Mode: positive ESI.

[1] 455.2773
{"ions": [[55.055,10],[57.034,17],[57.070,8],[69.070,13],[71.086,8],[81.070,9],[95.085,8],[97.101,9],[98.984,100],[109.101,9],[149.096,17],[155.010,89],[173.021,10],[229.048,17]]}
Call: Likely formula C21H43O8P ([M+H]+, ion C21H44O8P+). Class: Glycerophospholipids. (p = 0.94). Retention 6.6 min.
Peaks:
55.055 = C4H7+
57.034 = C3H5O+
57.070 = C4H9+
69.070 = C5H9+
71.086 = C5H11+
81.070 = C6H9+
95.085 = C7H11+
97.101 = C7H13+
98.984 = H4O4P+
109.101 = C8H13+
149.096 = C10H13O+
155.010 = C3H8O5P+
173.021 = C3H10O6P+
229.048 = C6H14O7P+

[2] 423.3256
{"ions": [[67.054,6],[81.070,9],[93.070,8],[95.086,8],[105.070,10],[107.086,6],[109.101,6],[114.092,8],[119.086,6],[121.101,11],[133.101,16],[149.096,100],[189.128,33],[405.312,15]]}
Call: Composition C29H43O2+; not identified further. Class: Prenol lipids. (p = 0.99). Retention 6.7 min.
Peaks:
67.054 = C5H7+
81.070 = C6H9+
93.070 = C7H9+
95.086 = C7H11+
105.070 = C8H9+
107.086 = C8H11+
109.101 = C8H13+
119.086 = C9H11+
121.101 = C9H13+
133.101 = C10H13+
149.096 = C10H13O+
189.128 = C13H17O+

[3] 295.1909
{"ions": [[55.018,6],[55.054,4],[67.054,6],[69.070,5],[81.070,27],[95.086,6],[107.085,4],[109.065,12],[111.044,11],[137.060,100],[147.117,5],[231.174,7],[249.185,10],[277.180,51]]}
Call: Likely formula C17H26O4 ([M+H]+, ion C17H27O4+). (p = 0.83). Retention 6.7 min.
Peaks:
55.018 = C3H3O+
55.054 = C4H7+
67.054 = C5H7+
69.070 = C5H9+
81.070 = C6H9+
95.086 = C7H11+
107.085 = C8H11+ (loss of C9H16O4)
109.065 = C7H9O+ (loss of C10H18O3)
111.044 = C6H7O2+ (loss of C11H20O2)
137.060 = C8H9O2+ (loss of C9H18O2)
147.117 = C11H15+ (loss of C6H12O4)
231.174 = C16H23O+ (loss of CH2O2 + H2O)
249.185 = C16H25O2+ (loss of CH2O2)
277.180 = C17H25O3+ (loss of H2O)

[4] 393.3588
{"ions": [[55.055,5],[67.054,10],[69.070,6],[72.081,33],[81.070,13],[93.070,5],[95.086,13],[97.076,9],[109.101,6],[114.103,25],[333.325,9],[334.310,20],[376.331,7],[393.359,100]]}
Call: Likely formula C23H44N4O ([M+H]+, ion C23H45N4O+). (p = 0.91). Retention 6.7 min.
Peaks:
55.055 = C4H7+
67.054 = C5H7+
69.070 = C5H9+
72.081 = C4H10N+
81.070 = C6H9+
93.070 = C7H9+
95.086 = C7H11+
97.076 = C5H9N2+
109.101 = C8H13+
114.103 = C5H12N3+
333.325 = C22H41N2+ (loss of CH4N2O)
334.310 = C22H40NO+ (loss of CH5N3)
376.331 = C23H42N3O+ (loss of NH3)
393.359 = precursor

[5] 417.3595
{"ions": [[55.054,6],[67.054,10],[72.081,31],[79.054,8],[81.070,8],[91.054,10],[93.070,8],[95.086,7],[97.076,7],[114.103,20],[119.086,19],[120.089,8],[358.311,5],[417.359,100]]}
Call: Likely formula C25H44N4O ([M+H]+, ion C25H45N4O+). (p = 0.77). Retention 6.7 min.
Peaks:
55.054 = C4H7+
67.054 = C5H7+
72.081 = C4H10N+
79.054 = C6H7+
81.070 = C6H9+
91.054 = C7H7+
93.070 = C7H9+
95.086 = C7H11+
97.076 = C5H9N2+
114.103 = C5H12N3+
119.086 = C9H11+
358.311 = C24H40NO+ (loss of CH5N3)
417.359 = precursor

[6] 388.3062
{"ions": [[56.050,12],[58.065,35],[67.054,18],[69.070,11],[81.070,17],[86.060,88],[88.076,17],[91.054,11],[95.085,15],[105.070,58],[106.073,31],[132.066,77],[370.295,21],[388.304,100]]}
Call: Tentative composition C21H42NO5+. (p = 0.59). Retention 6.7 min.
Peaks:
56.050 = C3H6N+
58.065 = C3H8N+
67.054 = C5H7+
69.070 = C5H9+
81.070 = C6H9+
86.060 = C4H8NO+
88.076 = C4H10NO+
91.054 = C7H7+
95.085 = C7H11+
105.070 = C8H9+
132.066 = C5H10NO3+
370.295 = C21H40NO4+ (loss of H2O)
388.304 = precursor
Candidates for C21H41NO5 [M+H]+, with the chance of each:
Mycestericin F, CCCCCCC(=O)CCCCCCCCCCC(O)C(N)(CO)C(=O)O, p=17%
not listed, p=83%

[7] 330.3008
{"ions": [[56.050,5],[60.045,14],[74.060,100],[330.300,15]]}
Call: Composition C19H40NO3+; not identified further. (p = 1.00). Retention 6.7 min.
Peaks:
56.050 = C3H6N+
60.045 = C2H6NO+
74.060 = C3H8NO+
330.300 = precursor

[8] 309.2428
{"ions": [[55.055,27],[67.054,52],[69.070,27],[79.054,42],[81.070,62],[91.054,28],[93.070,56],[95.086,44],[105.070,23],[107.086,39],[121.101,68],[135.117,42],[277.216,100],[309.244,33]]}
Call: Composition C19H33O3+; not identified further. Class: Fatty Acyls. (p = 1.00). Retention 6.7 min.
Peaks:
55.055 = C4H7+
67.054 = C5H7+
69.070 = C5H9+
79.054 = C6H7+
81.070 = C6H9+
91.054 = C7H7+
93.070 = C7H9+
95.086 = C7H11+
105.070 = C8H9+
107.086 = C8H11+
121.101 = C9H13+ (loss of C10H20O3)
135.117 = C10H15+ (loss of C9H18O3)
277.216 = C18H29O2+ (loss of CH4O)
309.244 = precursor

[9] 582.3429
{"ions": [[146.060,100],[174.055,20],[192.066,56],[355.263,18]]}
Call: Likely formula C34H47NO7 ([M+H]+, ion C34H48NO7+). Class: Steroids and steroid derivatives. (p = 0.98). Retention 6.8 min.
Peaks:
146.060 = C9H8NO+
174.055 = C10H8NO2+
192.066 = C10H10NO3+
355.263 = C24H35O2+
Candidates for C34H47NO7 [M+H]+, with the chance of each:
CC(CCC(=O)O)C1CCC2C3C(O)CC4CC(OC(=O)CC5C(=O)Nc6ccccc65)CCC4(C)C3CC(O)C12C (in silico), p=17%
not listed, p=83%

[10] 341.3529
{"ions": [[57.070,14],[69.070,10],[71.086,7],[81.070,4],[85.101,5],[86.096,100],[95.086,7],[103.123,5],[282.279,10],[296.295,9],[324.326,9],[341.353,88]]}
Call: Likely formula C21H44N2O ([M+H]+, ion C21H45N2O+). Class: Fatty Acyls. (p = 0.95). Retention 6.8 min.
Peaks:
57.070 = C4H9+
69.070 = C5H9+
71.086 = C5H11+
81.070 = C6H9+
85.101 = C6H13+
86.096 = C5H12N+
95.086 = C7H11+
103.123 = C5H15N2+
282.279 = C18H36NO+ (loss of C3H9N)
296.295 = C19H38NO+ (loss of C2H7N)
324.326 = C21H42NO+ (loss of NH3)
341.353 = precursor
Candidates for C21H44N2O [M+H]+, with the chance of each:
N-(5-aminopentyl)hexadecanamide, CCCCCCCCCCCCCCCC(=O)NCCCCCN (in silico), p=11%
not listed, p=89%

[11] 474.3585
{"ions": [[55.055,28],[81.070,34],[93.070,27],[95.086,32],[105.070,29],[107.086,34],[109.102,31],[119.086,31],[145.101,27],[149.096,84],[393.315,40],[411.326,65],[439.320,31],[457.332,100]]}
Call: Composition C29H48NO4+; not identified further. (p = 1.00). Retention 6.8 min.
Peaks:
55.055 = C4H7+
81.070 = C6H9+
93.070 = C7H9+
95.086 = C7H11+
105.070 = C8H9+
107.086 = C8H11+
109.102 = C8H13+
119.086 = C9H11+
145.101 = C11H13+
149.096 = C10H13O+
393.315 = C28H41O+ (loss of CH7NO3)
411.326 = C28H43O2+ (loss of CH5NO2)
439.320 = C29H43O3+ (loss of H2O + NH3)
457.332 = C29H45O4+ (loss of NH3)

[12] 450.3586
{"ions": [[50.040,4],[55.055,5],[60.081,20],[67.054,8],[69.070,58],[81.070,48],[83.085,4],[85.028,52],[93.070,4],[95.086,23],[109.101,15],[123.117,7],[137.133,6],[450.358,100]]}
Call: Composition C27H48NO4+; not identified further. (p = 0.99). Retention 6.8 min.
Peaks:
55.055 = C4H7+
60.081 = C3H10N+
67.054 = C5H7+
69.070 = C5H9+
81.070 = C6H9+
83.085 = C6H11+
85.028 = C4H5O2+
93.070 = C7H9+
95.086 = C7H11+
109.101 = C8H13+
123.117 = C9H15+
137.133 = C10H17+
450.358 = precursor

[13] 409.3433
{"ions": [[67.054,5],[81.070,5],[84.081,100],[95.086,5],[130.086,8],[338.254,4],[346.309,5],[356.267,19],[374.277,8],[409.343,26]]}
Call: C24H44N2O3, [M+H]+: FA 18:2 amide of lysine or an isomer (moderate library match). Double-bond position and branching are not determined. (N-acyl amide). Retention 6.8 min.
Peaks:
67.054 = C5H7+
81.070 = C6H9+
84.081 = C5H10N+
95.086 = C7H11+
130.086 = C6H12NO2+
409.343 = precursor

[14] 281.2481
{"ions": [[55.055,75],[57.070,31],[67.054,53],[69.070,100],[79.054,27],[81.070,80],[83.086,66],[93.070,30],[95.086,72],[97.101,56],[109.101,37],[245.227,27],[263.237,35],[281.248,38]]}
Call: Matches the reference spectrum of FA 18:2: C18H32O2, ion [M+H]+. Class: fatty acid. Retention 6.9 min.
Peaks:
55.055 = C4H7+
57.070 = C4H9+
67.054 = C5H7+
69.070 = C5H9+
79.054 = C6H7+
81.070 = C6H9+
83.086 = C6H11+ (loss of C12H22O2)
93.070 = C7H9+ (loss of C11H24O2)
95.086 = C7H11+ (loss of C11H22O2)
97.101 = C7H13+ (loss of C11H20O2)
109.101 = C8H13+ (loss of C10H20O2)
245.227 = C18H29+ (loss of 2 H2O)
263.237 = C18H31O+ (loss of H2O)
281.248 = precursor

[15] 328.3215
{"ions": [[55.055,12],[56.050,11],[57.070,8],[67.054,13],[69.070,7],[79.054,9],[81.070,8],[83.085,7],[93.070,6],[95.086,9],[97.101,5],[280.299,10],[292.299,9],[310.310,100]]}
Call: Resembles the [M+H]+ spectrum of SPB 17:1;O2 (m/z 286.2741); the precursor differs by +C3H6. So [M+H]+ of C20H41NO2. Likely change: C3H6 more (longer chain). The formula is firmer than the structure. Retention 6.9 min.
Peaks:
55.055 = C4H7+
56.050 = C3H6N+
57.070 = C4H9+
67.054 = C5H7+
69.070 = C5H9+
79.054 = C6H7+
81.070 = C6H9+
83.085 = C6H11+
93.070 = C7H9+
95.086 = C7H11+
97.101 = C7H13+
292.299 = C20H38N+ (loss of 2 H2O)
310.310 = C20H40NO+ (loss of H2O)

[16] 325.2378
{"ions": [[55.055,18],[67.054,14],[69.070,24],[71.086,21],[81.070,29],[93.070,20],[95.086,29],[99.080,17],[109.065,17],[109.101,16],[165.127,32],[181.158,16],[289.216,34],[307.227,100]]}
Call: Likely formula C19H32O4 ([M+H]+, ion C19H33O4+). (p = 0.90). Retention 7.0 min.
Peaks:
55.055 = C4H7+
67.054 = C5H7+
69.070 = C5H9+
71.086 = C5H11+
81.070 = C6H9+
93.070 = C7H9+
95.086 = C7H11+
99.080 = C6H11O+
109.065 = C7H9O+
109.101 = C8H13+
165.127 = C11H17O+ (loss of C8H16O3)
181.158 = C12H21O+ (loss of C7H12O3)
289.216 = C19H29O2+ (loss of 2 H2O)
307.227 = C19H31O3+ (loss of H2O)

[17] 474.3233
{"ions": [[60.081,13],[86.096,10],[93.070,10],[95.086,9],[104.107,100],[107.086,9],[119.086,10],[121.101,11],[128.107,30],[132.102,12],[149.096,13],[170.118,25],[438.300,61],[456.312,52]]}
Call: The ion is best explained as C28H44NO5+. Retention 7.0 min.
Peaks:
60.081 = C3H10N+
86.096 = C5H12N+
93.070 = C7H9+
95.086 = C7H11+
104.107 = C5H14NO+
107.086 = C8H11+
119.086 = C9H11+
121.101 = C9H13+
128.107 = C7H14NO+
132.102 = C6H14NO2+
149.096 = C10H13O+
170.118 = C9H16NO2+
438.300 = C28H40NO3+ (loss of 2 H2O)
456.312 = C28H42NO4+ (loss of H2O)

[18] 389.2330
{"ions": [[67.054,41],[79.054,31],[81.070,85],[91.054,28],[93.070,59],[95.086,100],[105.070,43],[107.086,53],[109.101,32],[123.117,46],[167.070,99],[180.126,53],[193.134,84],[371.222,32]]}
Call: Composition C23H33O5+; not identified further. (p = 0.91). Retention 7.0 min.
Peaks:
67.054 = C5H7+
79.054 = C6H7+
81.070 = C6H9+
91.054 = C7H7+
93.070 = C7H9+
95.086 = C7H11+
105.070 = C8H9+
107.086 = C8H11+
109.101 = C8H13+
123.117 = C9H15+
167.070 = C9H11O3+
371.222 = C23H31O4+ (loss of H2O)

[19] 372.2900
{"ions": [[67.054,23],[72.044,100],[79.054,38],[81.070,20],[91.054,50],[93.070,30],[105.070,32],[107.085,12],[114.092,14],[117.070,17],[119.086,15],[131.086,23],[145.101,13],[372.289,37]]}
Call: Composition C24H38NO2+; not identified further. (p = 0.95). Retention 7.2 min.
Peaks:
67.054 = C5H7+
72.044 = C3H6NO+
79.054 = C6H7+
81.070 = C6H9+
91.054 = C7H7+
93.070 = C7H9+
105.070 = C8H9+
107.085 = C8H11+
114.092 = C6H12NO+
117.070 = C9H9+
119.086 = C9H11+
131.086 = C10H11+
145.101 = C11H13+
372.289 = precursor

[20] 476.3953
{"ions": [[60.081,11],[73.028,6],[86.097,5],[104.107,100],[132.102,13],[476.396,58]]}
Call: Level 4: C26H54NO6+. Retention 7.2 min.
Peaks:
73.028 = C3H5O2+
476.396 = precursor

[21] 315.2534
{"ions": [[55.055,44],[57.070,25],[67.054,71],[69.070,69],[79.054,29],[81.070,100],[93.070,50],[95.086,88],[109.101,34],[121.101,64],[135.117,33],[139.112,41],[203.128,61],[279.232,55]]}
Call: Composition C18H35O4+; not identified further. Class: Fatty Acyls. (p = 1.00). Retention 7.2 min.
Peaks:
55.055 = C4H7+
57.070 = C4H9+
67.054 = C5H7+
69.070 = C5H9+
79.054 = C6H7+
81.070 = C6H9+
93.070 = C7H9+
95.086 = C7H11+
109.101 = C8H13+
121.101 = C9H13+ (loss of C9H22O4)
135.117 = C10H15+ (loss of C8H20O4)
139.112 = C9H15O+ (loss of C9H20O3)
203.128 = C10H19O4+ (loss of C8H16)
279.232 = C18H31O2+ (loss of 2 H2O)

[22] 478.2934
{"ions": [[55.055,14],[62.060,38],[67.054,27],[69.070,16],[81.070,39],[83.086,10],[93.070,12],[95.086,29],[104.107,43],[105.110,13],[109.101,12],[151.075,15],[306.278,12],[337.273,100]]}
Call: Level 3: LPE 18:2 | C23H44NO7P | [M+H]+. Double-bond position and branching are not determined. Retention 7.2 min.
Peaks:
55.055 = C4H7+
62.060 = C2H8NO+
67.054 = C5H7+
69.070 = C5H9+
81.070 = C6H9+
83.086 = C6H11+
93.070 = C7H9+
95.086 = C7H11+
109.101 = C8H13+
151.075 = C9H11O2+
337.273 = C21H37O3+ (loss of C2H8NO4P)

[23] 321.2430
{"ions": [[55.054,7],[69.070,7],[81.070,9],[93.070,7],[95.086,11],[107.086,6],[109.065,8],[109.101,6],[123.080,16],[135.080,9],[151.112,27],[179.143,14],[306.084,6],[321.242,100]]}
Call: Composition C20H33O3+; not identified further. (p = 1.00). Retention 7.3 min.
Peaks:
55.054 = C4H7+
69.070 = C5H9+
81.070 = C6H9+
93.070 = C7H9+
95.086 = C7H11+
107.086 = C8H11+
109.065 = C7H9O+
109.101 = C8H13+
123.080 = C8H11O+ (loss of C12H22O2)
135.080 = C9H11O+ (loss of C11H22O2)
151.112 = C10H15O+ (loss of C10H18O2)
179.143 = C12H19O+ (loss of C8H14O2)
321.242 = precursor

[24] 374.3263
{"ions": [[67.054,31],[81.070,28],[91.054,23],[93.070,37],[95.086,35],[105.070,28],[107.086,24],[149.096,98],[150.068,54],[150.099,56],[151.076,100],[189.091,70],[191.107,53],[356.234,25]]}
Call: Level 4: C21H44NO4+. Retention 7.3 min.
Peaks:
67.054 = C5H7+
81.070 = C6H9+
91.054 = C7H7+
93.070 = C7H9+
95.086 = C7H11+
105.070 = C8H9+
107.086 = C8H11+
149.096 = C10H13O+
151.076 = C9H11O2+

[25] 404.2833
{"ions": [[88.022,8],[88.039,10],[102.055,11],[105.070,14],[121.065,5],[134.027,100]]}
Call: Formula C21H41NO4S ([M+H]+), rings plus double bonds: 2. No structure assigned. Retention 7.3 min.
Peaks:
88.022 = C3H6NS+
88.039 = C3H6NO2+
102.055 = C4H8NO2+
105.070 = C8H9+
121.065 = C8H9O+
134.027 = C4H8NO2S+

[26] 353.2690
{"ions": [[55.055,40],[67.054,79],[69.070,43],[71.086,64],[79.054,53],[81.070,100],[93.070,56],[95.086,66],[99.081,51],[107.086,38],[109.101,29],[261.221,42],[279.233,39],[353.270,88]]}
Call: Composition C21H37O4+; not identified further. (p = 1.00). Retention 7.3 min.
Peaks:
55.055 = C4H7+
67.054 = C5H7+
69.070 = C5H9+
71.086 = C5H11+
79.054 = C6H7+
81.070 = C6H9+
93.070 = C7H9+
95.086 = C7H11+
99.081 = C6H11O+
107.086 = C8H11+
109.101 = C8H13+
261.221 = C18H29O+ (loss of C3H8O3)
279.233 = C18H31O2+ (loss of C3H6O2)
353.270 = precursor

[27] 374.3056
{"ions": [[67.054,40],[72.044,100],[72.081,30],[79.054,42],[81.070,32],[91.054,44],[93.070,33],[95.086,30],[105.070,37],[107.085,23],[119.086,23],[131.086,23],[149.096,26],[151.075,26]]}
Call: Tentative composition C24H40NO2+. (p = 0.74). Retention 7.4 min.
Peaks:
67.054 = C5H7+
72.044 = C3H6NO+
72.081 = C4H10N+
79.054 = C6H7+
81.070 = C6H9+
91.054 = C7H7+
93.070 = C7H9+
95.086 = C7H11+
105.070 = C8H9+
107.085 = C8H11+
119.086 = C9H11+
131.086 = C10H11+
149.096 = C10H13O+
151.075 = C9H11O2+

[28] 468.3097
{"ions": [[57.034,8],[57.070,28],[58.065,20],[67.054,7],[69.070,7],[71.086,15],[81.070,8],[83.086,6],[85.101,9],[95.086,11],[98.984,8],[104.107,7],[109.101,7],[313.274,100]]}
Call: Composition C22H47NO7P+; not identified further. Class: Glycerophospholipids. (p = 0.97). Retention 7.4 min.
Peaks:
57.034 = C3H5O+
57.070 = C4H9+
58.065 = C3H8N+
67.054 = C5H7+
69.070 = C5H9+
71.086 = C5H11+
81.070 = C6H9+
83.086 = C6H11+
85.101 = C6H13+
95.086 = C7H11+
98.984 = H4O4P+
104.107 = C5H14NO+
109.101 = C8H13+
313.274 = C19H37O3+ (loss of C3H10NO4P)

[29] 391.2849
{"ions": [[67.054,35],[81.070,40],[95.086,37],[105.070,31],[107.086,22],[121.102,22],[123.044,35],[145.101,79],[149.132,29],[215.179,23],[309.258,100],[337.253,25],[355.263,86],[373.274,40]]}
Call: Composition C24H39O4+; not identified further. Class: Steroids and steroid derivatives. (p = 1.00). Retention 7.4 min.
Peaks:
67.054 = C5H7+
81.070 = C6H9+
95.086 = C7H11+
105.070 = C8H9+
107.086 = C8H11+
121.102 = C9H13+
123.044 = C7H7O2+
145.101 = C11H13+
149.132 = C11H17+
215.179 = C16H23+ (loss of C8H16O4)
309.258 = C23H33+ (loss of CH6O4)
337.253 = C24H33O+ (loss of 3 H2O)
355.263 = C24H35O2+ (loss of 2 H2O)
373.274 = C24H37O3+ (loss of H2O)

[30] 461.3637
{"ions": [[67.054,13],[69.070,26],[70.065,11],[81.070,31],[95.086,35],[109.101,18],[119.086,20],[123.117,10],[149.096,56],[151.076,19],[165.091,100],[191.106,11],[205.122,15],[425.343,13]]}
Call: Level 4: C29H49O4+. Retention 7.4 min.
Peaks:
67.054 = C5H7+
69.070 = C5H9+
81.070 = C6H9+
95.086 = C7H11+
109.101 = C8H13+
119.086 = C9H11+
123.117 = C9H15+
149.096 = C10H13O+
151.076 = C9H11O2+
165.091 = C10H13O2+
191.106 = C12H15O2+
205.122 = C13H17O2+
425.343 = C29H45O2+ (loss of 2 H2O)

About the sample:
Sample origin: Mus musculus
Mass spectrometer: Q Exactive
Method: Q Exactive
Strain: C57BL/6J
Material: feces
Dataset: Hyperglycemic Gut Antibiotic Resilience
